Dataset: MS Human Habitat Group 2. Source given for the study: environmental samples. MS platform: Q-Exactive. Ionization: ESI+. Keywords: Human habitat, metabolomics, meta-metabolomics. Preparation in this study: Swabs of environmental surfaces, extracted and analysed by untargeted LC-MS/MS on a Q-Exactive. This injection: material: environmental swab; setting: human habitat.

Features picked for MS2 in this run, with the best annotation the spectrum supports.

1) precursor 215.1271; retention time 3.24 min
• 79.0548 → 5 C6H7+
• 81.0704 → 7 C6H9+
• 86.0605 → 3
• 93.0704 → 2
• 95.0497 → 1
• 95.0860 → 20 C7H11+
• 96.0894 → 1
• 97.0653 → 2
• 99.0808 → 1
• 105.0702 → 21 C8H9+
• 106.0737 → 2
• 107.0858 → 3
• 109.0653 → 2
• 109.1014 → 3
• 119.0859 → 1
• 121.1017 → 1
• 123.0806 → 98
• 124.0839 → 10
• 131.0855 → 1
• 133.0649 → 8 C9H9O+
• 133.1013 → 1
• 141.0911 → 4
• 144.0571 → 1
• 145.1010 → 2
• 151.0754 → 100 C9H11O2+
• 152.0787 → 12
• 155.1063 → 1
• 157.1011 → 5
• 159.0804 → 2
• 159.1166 → 3
• 169.0860 → 4 C9H13O3+
• 173.1326 → 1
• 187.0758 → 2
• 187.0951 → 1
• 197.1171 → 8 C11H17O3+
• 197.1327 → 2
Call: Ion C11H19O4+, likely [M+H]+ of C11H18O4; structure open. Estimated probability 0.92.

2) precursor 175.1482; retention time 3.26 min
• 79.0548 → 2 C6H7+
• 81.0705 → 10 C6H9+
• 83.0862 → 3 C6H11+
• 91.0547 → 6 C7H7+
• 93.0704 → 5 C7H9+
• 95.0497 → 2
• 95.0860 → 6 C7H11+
• 105.0703 → 17 C8H9+
• 106.0416 → 2
• 106.0737 → 1
• 107.0495 → 2
• 107.0858 → 6 C8H11+
• 117.0701 → 2
• 119.0858 → 55 C9H11+
• 120.0891 → 5
• 121.0650 → 3
• 121.1011 → 3
• 129.0698 → 1
• 131.0857 → 7 C10H11+
• 133.0656 → 2
• 133.1013 → 56
• 134.1046 → 8
• 135.0806 → 2
• 135.1172 → 2
• 142.0647 → 5
• 145.1009 → 1
• 147.0806 → 1
• 147.1168 → 7 C11H15+
• 149.0597 → 3
• 149.0965 → 3
• 151.0697 → 3
• 157.1010 → 3
• 159.0801 → 3
• 159.1170 → 4 C12H15+
• 160.1247 → 2
• 175.1482 → 100 C13H19+ (precursor)
Call: Ion formula C13H19+; adduct and structure open. Estimated probability 1.00.
Candidates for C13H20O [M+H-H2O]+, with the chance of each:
- 2,5,5-trimethyl-1,3,6,7-tetrahydronaphthalen-2-ol, CC1(O)CC=C2C(=CCCC2(C)C)C1, p=12%
- CC1=CC2=CC(O)CC(C)(C)C2CC1 (in silico), p=3%
- not listed, p=85%

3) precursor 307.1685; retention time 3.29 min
• 93.0703 → 3
• 95.0496 → 3
• 95.0860 → 2
• 99.0444 → 4 C5H7O2+
• 105.0702 → 3
• 107.0495 → 100 C7H7O+
• 107.0858 → 3
• 108.0527 → 8
• 109.0650 → 3
• 119.0857 → 2
• 121.0649 → 7 C8H9O+
• 123.0805 → 3
• 125.0961 → 3
• 131.0492 → 80 C9H7O+
• 132.0525 → 9
• 133.0648 → 27 C9H9O+
• 134.0681 → 3
• 135.0804 → 3
• 145.0648 → 3
• 147.0804 → 17 C10H11O+
• 149.0961 → 3
• 157.0649 → 3
• 159.0804 → 22 C11H11O+
• 160.0837 → 3
• 161.0959 → 4
• 171.0803 → 4
• 173.0961 → 39 C12H13O+
• 174.0995 → 6
• 175.1120 → 3
• 187.1117 → 31 C13H15O+
• 188.1150 → 5
• 189.1275 → 6 C13H17O+
• 213.1273 → 17 C15H17O+
• 214.1306 → 3
• 291.1948 → 3
• 307.1685 → 23 C21H23O2+ (precursor)
Call: Ion formula C21H23O2+; adduct and structure open. Estimated probability 0.98.

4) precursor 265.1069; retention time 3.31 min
• 93.0703 → 3
• 95.0497 → 3
• 99.0445 → 5 C5H7O2+
• 107.0859 → 3
• 109.0651 → 3
• 115.0542 → 3
• 117.0701 → 13 C9H9+
• 119.0858 → 2
• 121.1013 → 3
• 123.0807 → 2
• 131.0856 → 3
• 135.0806 → 2
• 145.0648 → 41 C10H9O+
• 146.0681 → 6
• 147.0805 → 3
• 155.0601 → 3
• 156.0562 → 3
• 157.0648 → 2
• 159.0804 → 3
• 167.0702 → 2
• 173.0597 → 100 C11H9O2+
• 174.0631 → 15
• 175.0762 → 2
• 187.0752 → 4
• 190.0624 → 24 C11H10O3+•
• 191.0665 → 4
• 203.0703 → 17 C12H11O3+
• 204.0739 → 3
• 205.0859 → 76 C12H13O3+
• 206.0892 → 13
• 209.1168 → 2
• 217.0859 → 51 C13H13O3+
• 218.0892 → 9
• 231.1376 → 2
• 235.0964 → 7 C13H15O4+
• 249.1486 → 3
Call: Ion formula C14H17O5+; adduct and structure open. Estimated probability 1.00.

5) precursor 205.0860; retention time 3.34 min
• 91.0547 → 15 C7H7+
• 93.0703 → 9 C7H9+
• 105.0702 → 10 C8H9+
• 107.0858 → 11 C8H11+
• 109.0651 → 9 C7H9O+
• 115.0544 → 9 C9H7+
• 117.0701 → 30 C9H9+
• 119.0494 → 21 C8H7O+
• 119.0858 → 12 C9H11+
• 121.0651 → 14 C8H9O+
• 121.1014 → 10
• 123.0806 → 10
• 133.0649 → 8 C9H9O+
• 133.1012 → 7
• 136.0520 → 9
• 137.0961 → 17
• 145.0648 → 65 C10H9O+
• 145.1011 → 20
• 146.0681 → 8
• 147.0440 → 25 C9H7O2+
• 147.0804 → 19 C10H11O+
• 147.1168 → 14
• 149.0961 → 100
• 151.0754 → 17 C9H11O2+
• 155.0602 → 8
• 161.0598 → 9 C10H9O2+
• 163.1117 → 58
• 164.0468 → 28 C9H8O3+•
• 173.0597 → 55 C11H9O2+
• 174.0631 → 8
• 179.0702 → 38 C10H11O3+
• 184.0933 → 13
• 189.1273 → 11
• 190.0626 → 13 C11H10O3+•
• 192.0416 → 12
• 205.0860 → 20 C12H13O3+ (precursor)
Call: Ion formula C12H13O3+; adduct and structure open. Estimated probability 0.98.

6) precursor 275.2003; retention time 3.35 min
• 81.0704 → 22 C6H9+
• 85.0652 → 14 C5H9O+
• 93.0704 → 28 C7H9+
• 95.0496 → 16 C6H7O+
• 95.0860 → 44 C7H11+
• 99.0444 → 28 C5H7O2+
• 105.0702 → 22 C8H9+
• 107.0859 → 37 C8H11+
• 109.0651 → 30 C7H9O+
• 109.1015 → 27 C8H13+
• 111.0808 → 17 C7H11O+
• 119.0858 → 24 C9H11+
• 121.1013 → 40
• 123.0806 → 23
• 125.0961 → 13
• 131.0855 → 19 C10H11+
• 133.1012 → 29
• 135.0805 → 23
• 137.0962 → 14 C9H13O+
• 145.1013 → 21 C11H13+
• 147.0804 → 17 C10H11O+
• 147.1169 → 28 C11H15+
• 149.0962 → 22
• 149.1323 → 23 C11H17+
• 151.0390 → 36
• 157.1011 → 17 C12H13+
• 159.1170 → 22 C12H15+
• 171.1164 → 21 C13H15+
• 176.0468 → 38
• 177.1273 → 13 C12H17O+
• 189.1273 → 100 C13H17O+
• 190.1307 → 17
• 199.1483 → 19 C15H19+
• 217.1588 → 13 C15H21O+
• 247.1329 → 17
• 257.1898 → 15 C18H25O+
Call: Ion formula C18H27O2+; adduct and structure open. Estimated probability 1.00.

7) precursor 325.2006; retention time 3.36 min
• 81.0705 → 35 C6H9+
• 83.0497 → 33 C5H7O+
• 85.0654 → 34 C5H9O+
• 93.0704 → 46 C7H9+
• 95.0496 → 37 C6H7O+
• 95.0860 → 46 C7H11+
• 97.0653 → 35 C6H9O+
• 99.0445 → 100 C5H7O2+
• 99.0808 → 28 C6H11O+
• 105.0703 → 28 C8H9+
• 107.0859 → 59 C8H11+
• 109.0651 → 55 C7H9O+
• 109.1015 → 37 C8H13+
• 111.0808 → 33 C7H11O+
• 119.0858 → 38 C9H11+
• 121.1014 → 26
• 123.0806 → 64
• 125.0962 → 65
• 127.0755 → 36 C7H11O2+
• 127.1119 → 55 C8H15O+
• 133.1013 → 46
• 135.0805 → 39
• 137.0598 → 34 C8H9O2+
• 137.0961 → 31 C9H13O+
• 145.1012 → 28 C11H13+
• 149.0960 → 31
• 151.1117 → 39 C10H15O+
• 153.0909 → 29 C9H13O2+
• 155.1065 → 34 C9H15O2+
• 163.1116 → 36 C11H15O+
• 183.1017 → 30 C10H15O3+
• 209.1535 → 48 C13H21O2+
• 289.1842 → 30
• 291.2000 → 32
• 307.1897 → 27 C18H27O4+
• 325.2042 → 37 C18H29O5+ (precursor)
Call: Ion formula C18H29O5+; adduct and structure open. Estimated probability 1.00.

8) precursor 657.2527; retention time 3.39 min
• 79.0548 → 2
• 81.0341 → 3 C5H5O+
• 81.0705 → 1
• 83.0497 → 2
• 85.0290 → 2 C4H5O2+
• 91.0547 → 1
• 93.0705 → 1
• 95.0496 → 2
• 105.0702 → 2
• 107.0495 → 15 C7H7O+
• 108.0529 → 1
• 131.0492 → 3 C9H7O+
• 131.0853 → 1
• 133.0648 → 13 C9H9O+
• 137.0598 → 2
• 140.0466 → 2
• 149.0597 → 9 C9H9O2+
• 150.0628 → 1
• 155.0704 → 3
• 157.0647 → 7 C11H9O+
• 167.0703 → 2 C9H11O3+
• 171.0671 → 1
• 173.0599 → 3 C11H9O2+
• 175.0752 → 2 C11H11O2+
• 177.0909 → 1
• 181.0495 → 100 C9H9O4+
• 182.0529 → 10
• 191.0700 → 1 C11H11O3+
• 199.0625 → 4
• 199.0774 → 1
• 215.0699 → 1
• 235.0959 → 1
• 283.0859 → 2
• 325.0916 → 2 C15H17O8+
• 343.1020 → 3
• 447.3472 → 1
Call: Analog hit: a known compound | O=C(CCc1ccc(O)cc1)CC(CCc1ccc(O)cc1)OC1OC(COC(=O)C=Cc2ccc(O)cc2)C(O)C(O)C1O | [M+H]+ | delta +34.0055 | +H2O2. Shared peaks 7, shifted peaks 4. So [M+H]+ of C34H40O13. Reads as two hydroxyls across a double bond. The formula is firmer than the structure.

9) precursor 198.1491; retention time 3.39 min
• 79.0549 → 2 C6H7+
• 81.0706 → 3 C6H9+
• 85.0289 → 4 C4H5O2+
• 85.0652 → 3 C5H9O+
• 86.0606 → 56 C4H8NO+
• 87.0639 → 3
• 93.0704 → 5 C7H9+
• 95.0496 → 15 C6H7O+
• 95.0860 → 12 C7H11+
• 97.0653 → 5 C6H9O+
• 98.0606 → 10 C5H8NO+
• 99.0444 → 4 C5H7O2+
• 99.0808 → 3 C6H11O+
• 100.0762 → 6 C5H10NO+
• 107.0496 → 5 C7H7O+
• 107.0858 → 4 C8H11+
• 109.0651 → 3 C7H9O+
• 111.0808 → 4 C7H11O+
• 121.1013 → 4
• 123.0443 → 9
• 123.0808 → 3
• 128.9510 → 2
• 135.0806 → 3
• 135.1168 → 4 C10H15+
• 139.0753 → 3 C8H11O2+
• 139.1117 → 3 C9H15O+
• 140.0468 → 50
• 141.0499 → 4
• 153.0910 → 5 C9H13O2+
• 153.1275 → 2 C10H17O+
• 155.0702 → 11
• 180.1374 → 2 C11H18NO+
• 181.0499 → 3
• 181.0860 → 4
• 181.1222 → 4 C11H17O2+
• 198.1488 → 100 C11H20NO2+ (precursor)
Call: Ion formula C11H20NO2+; adduct and structure open. Estimated probability 0.99.

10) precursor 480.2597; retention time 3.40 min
• 81.0704 → 3
• 83.0497 → 3
• 85.0290 → 7 C4H5O2+
• 93.0705 → 4
• 95.0496 → 5
• 95.0860 → 4
• 97.0290 → 3 C5H5O2+
• 97.0652 → 3
• 99.0445 → 6
• 107.0495 → 100 C7H7O+
• 107.0858 → 4
• 108.0528 → 9
• 109.0652 → 5
• 111.0820 → 3
• 121.0651 → 4 C8H9O+
• 121.1013 → 3
• 123.0805 → 4
• 125.0963 → 9
• 127.0391 → 3 C6H7O3+
• 133.0649 → 7 C9H9O+
• 133.1013 → 3
• 135.0804 → 3
• 137.0598 → 22
• 147.0804 → 9 C10H11O+
• 149.0962 → 4
• 153.0908 → 4
• 161.0959 → 3
• 165.0912 → 4
• 167.1067 → 3
• 189.1273 → 28 C13H17O+
• 190.1308 → 5
• 283.1692 → 47 C19H23O2+
• 284.1726 → 12
• 297.1111 → 3
• 447.3471 → 3
• 480.2665 → 8
Call: Tentative: 2-[1,7-bis(4-hydroxyphenyl)heptan-3-yloxy]-6-(hydroxymethyl)oxane-3,4,5-triol (C25H34O8, [M+NH4]+), C1(O)C(CO)OC(OC(CCCCc2ccc(O)cc2)CCc2ccc(O)cc2)C(O)C1O, or a close isomer. Class: Phenylpropanoids and polyketides > Diarylheptanoids.

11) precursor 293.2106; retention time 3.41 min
• 81.0705 → 14 C6H9+
• 85.0653 → 16 C5H9O+
• 93.0703 → 19 C7H9+
• 95.0860 → 26 C7H11+
• 99.0444 → 18 C5H7O2+
• 99.0808 → 18 C6H11O+
• 105.0702 → 26 C8H9+
• 107.0858 → 53 C8H11+
• 109.0651 → 14 C7H9O+
• 109.1014 → 13 C8H13+
• 119.0857 → 19 C9H11+
• 121.1013 → 22
• 123.0806 → 40
• 125.0598 → 26 C7H9O2+
• 125.0962 → 29
• 127.1118 → 59 C8H15O+
• 133.1013 → 19
• 135.0805 → 13
• 135.1168 → 19 C10H15+
• 147.1168 → 15 C11H15+
• 149.0961 → 20
• 151.1117 → 13 C10H15O+
• 155.1066 → 34 C9H15O2+
• 163.1116 → 17 C11H15O+
• 165.1273 → 14 C11H17O+
• 175.1481 → 26 C13H19+
• 181.1222 → 13 C11H17O2+
• 189.1273 → 25 C13H17O+
• 191.1066 → 17 C12H15O2+
• 193.1586 → 38 C13H21O+
• 209.1171 → 100 C12H17O3+
• 211.0753 → 26
• 211.1690 → 23 C13H23O2+
• 237.0907 → 18
• 275.2002 → 13 C18H27O2+
• 277.1214 → 33
Call: Ion formula C18H29O3+; adduct and structure open. Estimated probability 0.99.

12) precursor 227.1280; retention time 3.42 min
• 79.0548 → 13 C6H7+
• 81.0705 → 14 C6H9+
• 83.0861 → 9 C6H11+
• 93.0704 → 23 C7H9+
• 95.0496 → 6 C6H7O+
• 95.0860 → 29 C7H11+
• 97.0652 → 5 C6H9O+
• 97.1015 → 7 C7H13+
• 99.0445 → 9 C5H7O2+
• 99.0808 → 5 C6H11O+
• 105.0702 → 5 C8H9+
• 107.0495 → 7 C7H7O+
• 107.0859 → 23 C8H11+
• 109.1015 → 23 C8H13+
• 111.0443 → 7 C6H7O2+
• 117.0701 → 5 C9H9+
• 119.0858 → 10 C9H11+
• 121.0651 → 6 C8H9O+
• 121.1013 → 16
• 123.0806 → 11
• 125.0962 → 10
• 127.1118 → 6 C8H15O+
• 133.1012 → 7
• 135.1169 → 56 C10H15+
• 136.1201 → 8
• 145.1011 → 28 C11H13+
• 151.1118 → 11 C10H15O+
• 163.1117 → 85 C11H15O+
• 164.1151 → 13
• 167.0702 → 5 C9H11O3+
• 173.1326 → 5
• 181.1222 → 17 C11H17O2+
• 191.1429 → 6
• 209.1172 → 7 C12H17O3+
• 209.1534 → 10
• 227.1276 → 100 C12H19O4+ (precursor)
Call: Ion formula C12H19O4+; adduct and structure open. Estimated probability 1.00.
